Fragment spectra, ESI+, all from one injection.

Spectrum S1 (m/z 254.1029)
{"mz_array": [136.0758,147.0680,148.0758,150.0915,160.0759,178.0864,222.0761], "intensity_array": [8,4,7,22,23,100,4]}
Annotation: Ion formula C12H16NO5+; adduct and structure open. Elutes at 1.8 min.
Annotated peaks: 222.0761 C11H12NO4+; 178.0864 C10H12NO2+; 160.0759 C10H10NO+; 150.0915 C9H12NO+; 148.0758 C9H10NO+; 136.0758 C8H10NO+

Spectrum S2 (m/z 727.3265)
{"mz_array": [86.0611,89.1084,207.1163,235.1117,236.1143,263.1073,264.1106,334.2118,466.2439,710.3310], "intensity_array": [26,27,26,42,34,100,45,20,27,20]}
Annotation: No annotation. Elutes at 1.8 min.

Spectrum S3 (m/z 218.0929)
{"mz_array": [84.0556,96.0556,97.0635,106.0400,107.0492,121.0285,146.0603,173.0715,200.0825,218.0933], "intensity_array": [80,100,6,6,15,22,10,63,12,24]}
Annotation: Ion C11H12N3O2+, likely [M+H]+ of C11H11N3O2; structure open. Elutes at 1.9 min.
Annotated peaks: 218.0933 C11H12N3O2+ precursor; 200.0825 C11H10N3O+; 173.0715 C10H9N2O+; 146.0603 C9H8NO+; 121.0285 C7H5O2+; 107.0492 C7H7O+; 106.0400 C5H4N3+; 96.0556 C4H6N3+; 84.0556 C3H6N3+

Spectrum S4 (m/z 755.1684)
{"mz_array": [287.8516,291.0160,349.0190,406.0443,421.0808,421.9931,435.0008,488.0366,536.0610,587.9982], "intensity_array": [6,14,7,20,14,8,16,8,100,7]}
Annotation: Not annotated. Elutes at 1.9 min.

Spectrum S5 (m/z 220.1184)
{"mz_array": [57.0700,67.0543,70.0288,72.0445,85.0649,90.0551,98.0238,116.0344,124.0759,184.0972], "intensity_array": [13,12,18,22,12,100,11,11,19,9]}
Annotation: pantothenic acid, C9H17NO5, [M+H]+, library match (level 2). SMILES CC(C)(CO)C(O)C(=O)NCCC(=O)O. Class: Organooxygen compounds. Elutes at 2.0 min.
Annotated peaks: 184.0972 C9H14NO3+; 124.0759 C7H10NO+; 116.0344 C4H6NO3+ (*C(=O)NCCC(=O)O); 98.0238 C4H4NO2+; 90.0551 C3H8NO2+; 85.0649 C5H9O+; 72.0445 C3H6NO+; 70.0288 C3H4NO+; 67.0543 C5H7+; 57.0700 C4H9+

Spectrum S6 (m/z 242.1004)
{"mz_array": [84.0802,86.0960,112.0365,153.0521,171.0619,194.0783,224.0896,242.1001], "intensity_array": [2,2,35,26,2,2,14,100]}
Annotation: [M+Na]+ of pantothenic acid (C9H17NO5); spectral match. CC(C)(CO)C(O)C(=O)NCCC(=O)O. Class: Organooxygen compounds. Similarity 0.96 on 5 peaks. Elutes at 2.0 min.
Annotated peaks: 242.1001 C9H17NNaO5+ precursor; 224.0896 C9H15NNaO4+; 194.0783 C8H13NNaO3+; 171.0619 C6H12NaO4+; 153.0521 C6H10NaO3+; 112.0365 C3H7NNaO2+

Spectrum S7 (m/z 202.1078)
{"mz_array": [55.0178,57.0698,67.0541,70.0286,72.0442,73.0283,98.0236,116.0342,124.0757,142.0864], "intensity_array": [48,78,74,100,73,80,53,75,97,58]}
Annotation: Ion formula C9H16NO4+; adduct and structure open. Elutes at 2.0 min.
Annotated peaks: 142.0864 C7H12NO2+; 124.0757 C7H10NO+; 116.0342 C4H6NO3+; 98.0236 C4H4NO2+; 73.0283 C3H5O2+; 72.0442 C3H6NO+; 70.0286 C3H4NO+; 67.0541 C5H7+; 57.0698 C4H9+; 55.0178 C3H3O+

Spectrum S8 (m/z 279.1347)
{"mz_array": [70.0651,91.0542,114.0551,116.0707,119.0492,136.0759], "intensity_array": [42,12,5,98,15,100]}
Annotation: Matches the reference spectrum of tyrosyl-proline. Formula C14H18N2O4, ion [M+H]+, structure NC(Cc1ccc(O)cc1)C(=O)N1CCCC1C(=O)O. Elutes at 2.0 min.
Annotated peaks: 136.0759 C8H10NO+ tyrosine immonium; 119.0492 C8H7O+; 116.0707 C5H10NO2+ (*N1CCCC1C(=O)O); 114.0551 C5H8NO2+ (*N1CCCC1C(=O)O); 91.0542 C7H7+ benzyl/tropylium; 70.0651 C4H8N+ pyrrolinium (proline/pyrrolidine immonium)

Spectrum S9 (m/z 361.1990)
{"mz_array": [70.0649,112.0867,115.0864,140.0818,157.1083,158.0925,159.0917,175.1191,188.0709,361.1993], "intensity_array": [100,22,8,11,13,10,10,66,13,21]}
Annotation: Ion C17H25N6O3+, likely [M+H]+ of C17H24N6O3; structure open. Elutes at 2.1 min.
Structure candidates for C17H24N6O3 [M+H]+, most likely first: N=C(N)NCCCC(N)C(=O)NC(Cc1c[nH]c2ccccc12)C(=O)O 0.19; something else 0.81
Annotated peaks: 361.1993 C17H25N6O3+ precursor; 188.0709 C11H10NO2+; 175.1191 C6H15N4O2+; 159.0917 C10H11N2+; 158.0925 C6H12N3O2+; 157.1083 C6H13N4O+; 140.0818 C6H10N3O+; 115.0864 C5H11N2O+; 112.0867 C5H10N3+; 70.0649 C4H8N+

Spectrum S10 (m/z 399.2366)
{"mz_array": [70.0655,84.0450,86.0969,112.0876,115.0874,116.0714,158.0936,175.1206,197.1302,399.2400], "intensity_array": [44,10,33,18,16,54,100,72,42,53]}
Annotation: Pyroglutamylisoleucylarginine, C17H30N6O5, [M+H]+, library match (level 2). SMILES CCC(C)C(NC(=O)C1CCC(=O)N1)C(=O)NC(CCCN=C(N)N)C(=O)O A positional isomer or stereoisomer could give the same spectrum. Elutes at 2.3 min.
Annotated peaks: 116.0714 C5H10NO2+; 115.0874 C5H11N2O+; 112.0876 C5H10N3+; 86.0969 C5H12N+; 84.0450 C4H6NO+; 70.0655 C4H8N+

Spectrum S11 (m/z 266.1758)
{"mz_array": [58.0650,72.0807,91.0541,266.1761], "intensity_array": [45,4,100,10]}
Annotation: Ion formula C15H24NO3+; adduct and structure open. Elutes at 2.3 min.
Annotated peaks: 266.1761 C15H24NO3+ precursor; 91.0541 C7H7+; 72.0807 C4H10N+; 58.0650 C3H8N+

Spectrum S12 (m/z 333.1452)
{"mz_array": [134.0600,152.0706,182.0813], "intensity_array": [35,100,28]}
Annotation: Ion formula probably C17H21N2O5+. Elutes at 2.4 min.
Structure candidates for C17H20N2O5 [M+H]+, most likely first: Cc1ncc(CO)c(CNC(Cc2ccc(O)cc2)C(=O)O)c1O 0.12; something else 0.88
Annotated peaks: 182.0813 C9H12NO3+; 152.0706 C8H10NO2+; 134.0600 C8H8NO+

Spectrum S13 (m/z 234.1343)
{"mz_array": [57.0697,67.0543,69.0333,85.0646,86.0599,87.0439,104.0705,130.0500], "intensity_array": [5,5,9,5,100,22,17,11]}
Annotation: [M+H]+ of Hopantenic acid (C10H19NO5); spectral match. CC(C)(CO)C(O)C(=O)NCCCC(=O)O. (Organic acids and derivatives / Carboxylic acids and derivatives). Elutes at 2.4 min.
Annotated peaks: 130.0500 C5H8NO3+ (*C(=O)NCCCC(=O)O); 104.0705 C4H10NO2+ (*NCCCC(=O)O); 87.0439 C4H7O2+ (*CCCC(=O)O); 86.0599 C4H8NO+; 85.0646 C5H9O+; 69.0333 C4H5O+; 67.0543 C5H7+; 57.0697 C4H9+

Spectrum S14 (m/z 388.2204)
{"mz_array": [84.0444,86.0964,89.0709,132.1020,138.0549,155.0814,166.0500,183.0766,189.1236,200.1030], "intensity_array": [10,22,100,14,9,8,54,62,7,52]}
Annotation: Ion C16H30N5O6+, likely [M+H]+ of C16H29N5O6; structure open. Likely class: Polypeptides. Elutes at 2.4 min.
Annotated peaks: 200.1030 C8H14N3O3+; 189.1236 C8H17N2O3+; 183.0766 C8H11N2O3+; 166.0500 C8H8NO3+; 155.0814 C7H11N2O2+; 138.0549 C7H8NO2+; 132.1020 C6H14NO2+; 89.0709 C3H9N2O+; 86.0964 C5H12N+; 84.0444 C4H6NO+

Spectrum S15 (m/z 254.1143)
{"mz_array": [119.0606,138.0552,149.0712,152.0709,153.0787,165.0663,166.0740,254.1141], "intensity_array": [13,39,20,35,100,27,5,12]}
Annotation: Ion formula C11H16N3O4+; adduct and structure open. Likely class: Pyridines and derivatives. Elutes at 2.5 min.
Annotated peaks: 254.1141 C11H16N3O4+ precursor; 165.0663 C8H9N2O2+; 153.0787 C8H11NO2+•; 152.0709 C8H10NO2+; 149.0712 C8H9N2O+; 138.0552 C7H8NO2+; 119.0606 C7H7N2+

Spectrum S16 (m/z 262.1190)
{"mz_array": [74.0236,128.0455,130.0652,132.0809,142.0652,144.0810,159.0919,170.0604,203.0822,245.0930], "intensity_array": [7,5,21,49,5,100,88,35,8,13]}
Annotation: [M+H]+ of Trp-gly (C13H15N3O3); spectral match. C(c1c[nH]c2ccccc12)C(N)C(=O)NCC(=O)O. Belongs to Organic acids and derivatives / Carboxylic acids and derivatives. Elutes at 2.5 min.
Annotated peaks: 203.0822 C11H11N2O2+; 170.0604 C11H8NO+; 159.0919 C10H11N2+ tryptophan immonium; 144.0810 C10H10N+; 142.0652 C10H8N+; 132.0809 C9H10N+ (*Cc1c[nH]c2ccccc12); 130.0652 C9H8N+ indolylmethyl (quinolinium); 74.0236 C2H4NO2+

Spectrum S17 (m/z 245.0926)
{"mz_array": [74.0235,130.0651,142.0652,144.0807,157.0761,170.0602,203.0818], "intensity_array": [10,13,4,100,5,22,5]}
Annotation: Ion formula C13H13N2O3+; adduct and structure open. Elutes at 2.5 min.
Annotated peaks: 203.0818 C11H11N2O2+; 170.0602 C11H8NO+; 157.0761 C10H9N2+; 144.0807 C10H10N+; 142.0652 C10H8N+; 130.0651 C9H8N+; 74.0235 C2H4NO2+

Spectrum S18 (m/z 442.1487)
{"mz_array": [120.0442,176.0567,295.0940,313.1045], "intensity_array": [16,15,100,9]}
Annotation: C19H19N7O6, seen as [M+H]+; assigned to folic acid, Nc1nc(=O)c2nc(CNc3ccc(C(=O)NC(CCC(=O)O)C(=O)O)cc3)cnc2[nH]1. Likely class: Carboxylic acids and derivatives. Elutes at 2.5 min.
Structure candidates for C19H19N7O6 [M+H]+, most likely first: folic acid, Nc1nc(=O)c2nc(CNc3ccc(C(=O)NC(CCC(=O)O)C(=O)O)cc3)cnc2[nH]1 0.98; something else 0.02
Annotated peaks: 313.1045 C14H13N6O3+; 295.0940 C14H11N6O2+ (*C(=O)c1ccc(NCc2cnc3[nH]c(N)nc(=O)c3n2)cc1); 176.0567 C7H6N5O+ (*Cc1cnc2[nH]c(N)nc(=O)c2n1); 120.0442 C7H6NO+

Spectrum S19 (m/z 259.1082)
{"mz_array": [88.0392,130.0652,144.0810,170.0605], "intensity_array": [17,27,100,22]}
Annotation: Ion formula C14H15N2O3+; adduct and structure open. Elutes at 2.5 min.
Annotated peaks: 170.0605 C11H8NO+; 144.0810 C10H10N+; 130.0652 C9H8N+; 88.0392 C3H6NO2+

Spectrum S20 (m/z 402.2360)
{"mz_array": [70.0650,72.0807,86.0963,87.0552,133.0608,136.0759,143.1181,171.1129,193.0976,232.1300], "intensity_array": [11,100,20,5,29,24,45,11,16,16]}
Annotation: Ion C17H32N5O6+, likely [M+H]+ of C17H31N5O6; structure open. Elutes at 2.6 min.
Structure candidates for C17H31N5O6 [M+H]+, most likely first: CCC(C)C(N)C(=O)NCC(=O)NC(C(=O)NC(CC(N)=O)C(=O)O)C(C)C (in silico) 0.10; CC(C)CC(N)C(=O)NCC(=O)NC(C(=O)NC(CC(N)=O)C(=O)O)C(C)C (in silico) 0.06; something else 0.84
Annotated peaks: 193.0976 C10H13N2O2+; 171.1129 C8H15N2O2+; 143.1181 C7H15N2O+; 136.0759 C8H10NO+; 133.0608 C4H9N2O3+; 87.0552 C3H7N2O+; 86.0963 C5H12N+; 72.0807 C4H10N+; 70.0650 C4H8N+

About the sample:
Organism or sample type: Burkholderia
Acquired on: Orbitrap ID-X
Run details: genotype: empty vector control; method: Orbitrap ID-X LC-MS/MS; extract: butanol
Data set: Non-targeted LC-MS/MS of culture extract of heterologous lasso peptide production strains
